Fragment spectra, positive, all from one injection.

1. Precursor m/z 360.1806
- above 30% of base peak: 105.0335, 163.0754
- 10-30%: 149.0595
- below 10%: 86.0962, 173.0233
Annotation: Ion formula C20H26NO5+; adduct and structure open. Observed at 182 s.
Assigned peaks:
- 105.0335: C7H5O+
- 149.0595: C9H9O2+
- 163.0754: C10H11O2+

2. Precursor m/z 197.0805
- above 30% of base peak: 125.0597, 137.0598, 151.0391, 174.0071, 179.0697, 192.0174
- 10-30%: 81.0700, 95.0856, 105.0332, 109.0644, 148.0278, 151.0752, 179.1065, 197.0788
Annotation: Ion formula C10H13O4+; adduct and structure open. Observed at 186 s.
Assigned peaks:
- 81.0700: C6H9+
- 95.0856: C7H11+
- 105.0332: C7H5O+
- 109.0644: C7H9O+
- 125.0597: C7H9O2+
- 137.0598: C8H9O2+
- 151.0391: C8H7O3+
- 151.0752: C9H11O2+
- 179.0697: C10H11O3+
- 197.0788: precursor

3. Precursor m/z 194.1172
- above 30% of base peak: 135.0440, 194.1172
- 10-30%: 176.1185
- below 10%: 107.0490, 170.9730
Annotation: Ion formula C11H16NO2+; adduct and structure open. Observed at 186 s.
Assigned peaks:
- 107.0490: C7H7O+
- 135.0440: C8H7O2+
- 194.1172: precursor

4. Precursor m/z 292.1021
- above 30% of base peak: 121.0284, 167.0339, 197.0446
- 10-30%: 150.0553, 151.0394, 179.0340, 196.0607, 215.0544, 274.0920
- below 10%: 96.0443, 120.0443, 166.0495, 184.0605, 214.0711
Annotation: Ion formula C11H18NO8+; adduct and structure open. Observed at 197 s.
Assigned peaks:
- 96.0443: C5H6NO+
- 120.0443: C7H6NO+
- 121.0284: C7H5O2+
- 150.0553: C8H8NO2+
- 151.0394: C8H7O3+
- 166.0495: C8H8NO3+
- 167.0339: C8H7O4+
- 179.0340: C9H7O4+
- 196.0607: C9H10NO4+
- 197.0446: C9H9O5+
- 214.0711: C9H12NO5+
- 215.0544: C9H11O6+
- 274.0920: C11H16NO7+

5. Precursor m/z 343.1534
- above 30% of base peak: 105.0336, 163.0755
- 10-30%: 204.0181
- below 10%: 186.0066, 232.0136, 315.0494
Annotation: Ion formula C20H23O5+; adduct and structure open. Class: Benzene and substituted derivatives. Observed at 212 s.
Candidates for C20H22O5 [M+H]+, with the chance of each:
- Di(propylene glycol) dibenzoate, CC(COCC(C)OC(=O)c1ccccc1)OC(=O)c1ccccc1 30%
- 2-(2-benzoyloxypropoxy)propyl benzoate, CC(COC(=O)c1ccccc1)OCC(C)OC(=O)c1ccccc1 22%
- 3-(3-benzoyloxypropoxy)propyl benzoate, O=C(OCCCOCCCOC(=O)c1ccccc1)c1ccccc1 12%
- 2-(1-benzoyloxypropan-2-yloxy)propyl benzoate, CC(COC(=O)c1ccccc1)OC(C)COC(=O)c1ccccc1 6%
- other 30%
Assigned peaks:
- 105.0336: C7H5O+
- 163.0755: C10H11O2+

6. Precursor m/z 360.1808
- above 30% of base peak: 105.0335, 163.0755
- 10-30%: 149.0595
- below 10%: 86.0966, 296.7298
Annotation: Likely formula C20H22O5 ([M+NH4]+, ion C20H26NO5+). Observed at 216 s.
Candidates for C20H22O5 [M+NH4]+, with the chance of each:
- Di(propylene glycol) dibenzoate, CC(COCC(C)OC(=O)c1ccccc1)OC(=O)c1ccccc1 30%
- 2-(2-benzoyloxypropoxy)propyl benzoate, CC(COC(=O)c1ccccc1)OCC(C)OC(=O)c1ccccc1 14%
- 3-(3-benzoyloxypropoxy)propyl benzoate, O=C(OCCCOCCCOC(=O)c1ccccc1)c1ccccc1 8%
- 2-(1-benzoyloxypropan-2-yloxy)propyl benzoate, CC(COC(=O)c1ccccc1)OC(C)COC(=O)c1ccccc1 7%
- other 41%
Assigned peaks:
- 105.0335: C7H5O+
- 149.0595: C9H9O2+
- 163.0755: C10H11O2+

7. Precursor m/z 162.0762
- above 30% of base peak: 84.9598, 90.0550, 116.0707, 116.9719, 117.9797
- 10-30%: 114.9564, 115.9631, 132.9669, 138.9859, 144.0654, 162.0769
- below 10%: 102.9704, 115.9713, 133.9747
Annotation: Ion formula C6H12NO4+; adduct and structure open. Another ion of the same compound would help confirm this. Observed at 226 s.

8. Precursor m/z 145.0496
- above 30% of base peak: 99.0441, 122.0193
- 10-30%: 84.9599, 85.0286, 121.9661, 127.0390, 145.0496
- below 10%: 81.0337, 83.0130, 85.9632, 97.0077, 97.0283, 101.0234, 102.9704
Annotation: Ion formula C6H9O4+; adduct and structure open. Observed at 231 s.
Assigned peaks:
- 81.0337: C5H5O+
- 83.0130: C4H3O2+
- 85.0286: C4H5O2+
- 97.0283: C5H5O2+
- 99.0441: C5H7O2+
- 127.0390: C6H7O3+
- 145.0496: precursor

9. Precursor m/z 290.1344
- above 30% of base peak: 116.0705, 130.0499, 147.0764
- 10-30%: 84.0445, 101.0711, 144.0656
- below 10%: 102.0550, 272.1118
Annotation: Likely formula C11H19N3O6 ([M+H]+, ion C11H20N3O6+). Observed at 288 s.
Assigned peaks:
- 84.0445: C4H6NO+
- 101.0711: C4H9N2O+
- 102.0550: C4H8NO2+
- 116.0705: C5H10NO2+
- 130.0499: C5H8NO3+
- 144.0656: C6H10NO3+
- 147.0764: C5H11N2O3+

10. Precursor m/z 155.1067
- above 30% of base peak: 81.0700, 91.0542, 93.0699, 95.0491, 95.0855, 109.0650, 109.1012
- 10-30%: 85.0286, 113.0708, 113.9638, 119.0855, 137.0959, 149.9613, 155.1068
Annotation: Ion formula C9H15O2+; adduct and structure open. Observed at 299 s.
Assigned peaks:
- 81.0700: C6H9+
- 85.0286: C4H5O2+
- 91.0542: C7H7+
- 93.0699: C7H9+
- 95.0491: C6H7O+
- 95.0855: C7H11+
- 109.0650: C7H9O+
- 109.1012: C8H13+
- 119.0855: C9H11+
- 137.0959: C9H13O+
- 155.1068: precursor

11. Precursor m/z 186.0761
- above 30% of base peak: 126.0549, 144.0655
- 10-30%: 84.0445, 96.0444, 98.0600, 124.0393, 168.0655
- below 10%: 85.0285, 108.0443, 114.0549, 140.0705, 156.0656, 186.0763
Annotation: Ion formula C8H12NO4+; adduct and structure open. Observed at 317 s.
Assigned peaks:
- 84.0445: C4H6NO+
- 96.0444: C5H6NO+
- 98.0600: C5H8NO+
- 114.0549: C5H8NO2+
- 124.0393: C6H6NO2+
- 126.0549: C6H8NO2+
- 140.0705: C7H10NO2+
- 144.0655: C6H10NO3+
- 168.0655: C8H10NO3+
- 186.0763: precursor

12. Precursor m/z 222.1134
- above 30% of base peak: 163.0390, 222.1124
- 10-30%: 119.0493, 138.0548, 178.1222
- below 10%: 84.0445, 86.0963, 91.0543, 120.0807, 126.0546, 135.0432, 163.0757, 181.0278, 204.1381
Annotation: Ion formula C12H16NO3+; adduct and structure open. Observed at 324 s.
Assigned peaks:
- 84.0445: C4H6NO+
- 86.0963: C5H12N+
- 91.0543: C7H7+
- 119.0493: C8H7O+
- 120.0807: C8H10N+
- 126.0546: C6H8NO2+
- 135.0432: C8H7O2+
- 138.0548: C7H8NO2+
- 163.0390: C9H7O3+
- 163.0757: C10H11O2+
- 178.1222: C11H16NO+
- 222.1124: precursor

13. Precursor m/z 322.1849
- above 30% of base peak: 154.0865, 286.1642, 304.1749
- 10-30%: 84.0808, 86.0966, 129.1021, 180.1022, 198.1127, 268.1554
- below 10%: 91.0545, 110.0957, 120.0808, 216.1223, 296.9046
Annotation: Ion C14H28NO7+; neutral C14H27NO7, RDBE 2; structure open. Observed at 324 s.
Assigned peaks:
- 84.0808: C5H10N+
- 86.0966: C5H12N+
- 91.0545: C7H7+
- 110.0957: C7H12N+
- 120.0808: C8H10N+
- 154.0865: C8H12NO2+
- 216.1223: C10H18NO4+
- 268.1554: C14H22NO4+
- 286.1642: C14H24NO5+
- 304.1749: C14H26NO6+

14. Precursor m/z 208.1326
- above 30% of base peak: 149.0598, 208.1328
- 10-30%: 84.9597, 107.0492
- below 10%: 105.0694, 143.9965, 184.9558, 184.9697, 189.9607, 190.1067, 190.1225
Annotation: Ion formula C12H18NO2+; adduct and structure open. Observed at 325 s.
Candidates, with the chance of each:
- C[N+](C)(C)Cc1ccc(CC(=O)O)cc1 as [M]+ (in silico) 10%
- Phenylalanine betaine, C[N+](C)(C)C(Cc1ccccc1)C(=O)[O-] as [M]+ 5%
- other 85%
Assigned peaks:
- 107.0492: C7H7O+
- 149.0598: C9H9O2+
- 190.1225: C12H16NO+
- 208.1328: precursor

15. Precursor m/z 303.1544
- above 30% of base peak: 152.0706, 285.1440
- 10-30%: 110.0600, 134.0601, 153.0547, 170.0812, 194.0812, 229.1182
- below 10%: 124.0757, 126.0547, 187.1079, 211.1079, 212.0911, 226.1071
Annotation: Likely formula C13H22N2O6 ([M+H]+, ion C13H23N2O6+). Observed at 328 s.
Assigned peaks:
- 110.0600: C6H8NO+
- 124.0757: C7H10NO+
- 126.0547: C6H8NO2+
- 134.0601: C8H8NO+
- 152.0706: C8H10NO2+
- 153.0547: C8H9O3+
- 170.0812: C8H12NO3+
- 187.1079: C8H15N2O3+
- 194.0812: C10H12NO3+
- 211.1079: C10H15N2O3+
- 212.0911: C10H14NO4+
- 226.1071: C11H16NO4+
- 229.1182: C10H17N2O4+
- 285.1440: C13H21N2O5+

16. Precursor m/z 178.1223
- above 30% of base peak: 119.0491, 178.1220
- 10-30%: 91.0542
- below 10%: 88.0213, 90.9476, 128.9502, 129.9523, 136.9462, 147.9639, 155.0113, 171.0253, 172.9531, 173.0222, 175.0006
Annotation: Ion formula C11H16NO+; adduct and structure open. Observed at 328 s.
Candidates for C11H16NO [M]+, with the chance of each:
- (2-formylphenyl)methyl-trimethylazanium, C[N+](C)(C)Cc1ccccc1C=O 7%
- trimethyl-(4-methylbenzoyl)azanium, Cc1ccc(C(=O)[N+](C)(C)C)cc1 3%
- other 90%
Assigned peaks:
- 91.0542: C7H7+
- 119.0491: C8H7O+
- 178.1220: precursor

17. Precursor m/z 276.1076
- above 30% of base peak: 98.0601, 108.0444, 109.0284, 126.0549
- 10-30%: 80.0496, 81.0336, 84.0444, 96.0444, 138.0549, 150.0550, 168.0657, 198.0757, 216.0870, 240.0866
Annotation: Ion formula C11H18NO7+; adduct and structure open. Observed at 331 s.
Assigned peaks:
- 80.0496: C5H6N+
- 81.0336: C5H5O+
- 84.0444: C4H6NO+
- 96.0444: C5H6NO+
- 98.0601: C5H8NO+
- 108.0444: C6H6NO+
- 109.0284: C6H5O2+
- 126.0549: C6H8NO2+
- 138.0549: C7H8NO2+
- 150.0550: C8H8NO2+
- 168.0657: C8H10NO3+
- 198.0757: C9H12NO4+
- 216.0870: C9H14NO5+
- 240.0866: C11H14NO5+

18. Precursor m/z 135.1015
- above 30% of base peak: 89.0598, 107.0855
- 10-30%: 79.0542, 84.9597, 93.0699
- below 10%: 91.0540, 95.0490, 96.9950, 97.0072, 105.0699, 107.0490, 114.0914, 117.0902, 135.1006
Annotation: Likely formula C6H14O3 ([M+H]+, ion C6H15O3+). Observed at 333 s.
Candidates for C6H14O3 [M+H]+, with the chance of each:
- 2-(2-Ethoxyethoxy)ethanol, CCOCCOCCO 44%
- other 56%
Assigned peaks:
- 89.0598: C4H9O2+
- 117.0902: C6H13O2+
- 135.1006: precursor

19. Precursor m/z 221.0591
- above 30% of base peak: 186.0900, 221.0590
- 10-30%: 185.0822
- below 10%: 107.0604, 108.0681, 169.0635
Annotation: Likely formula C10H9ClN4 ([M+H]+, ion C10H10ClN4+). Observed at 337 s.
Candidates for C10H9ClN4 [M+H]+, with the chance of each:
- 4-N-(6-chloropyridazin-3-yl)benzene-1,4-diamine, Nc1ccc(Nc2ccc(Cl)nn2)cc1 15%
- 4-N-(5-chloropyrimidin-2-yl)benzene-1,4-diamine, Nc1ccc(Nc2ncc(Cl)cn2)cc1 4%
- Nc1ccc(Nc2nccc(Cl)n2)cc1 (in silico) 3%
- other 78%
Assigned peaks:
- 108.0681: C6H8N2+•
- 185.0822: C10H9N4+
- 186.0900: C10H10N4+•
- 221.0590: precursor

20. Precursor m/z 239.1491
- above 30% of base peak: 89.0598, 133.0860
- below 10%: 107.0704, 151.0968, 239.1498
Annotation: Ion formula C10H23O6+; adduct and structure open. May be an in-source fragment. Observed at 338 s.
Assigned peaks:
- 89.0598: C4H9O2+
- 133.0860: C6H13O3+
- 239.1498: precursor
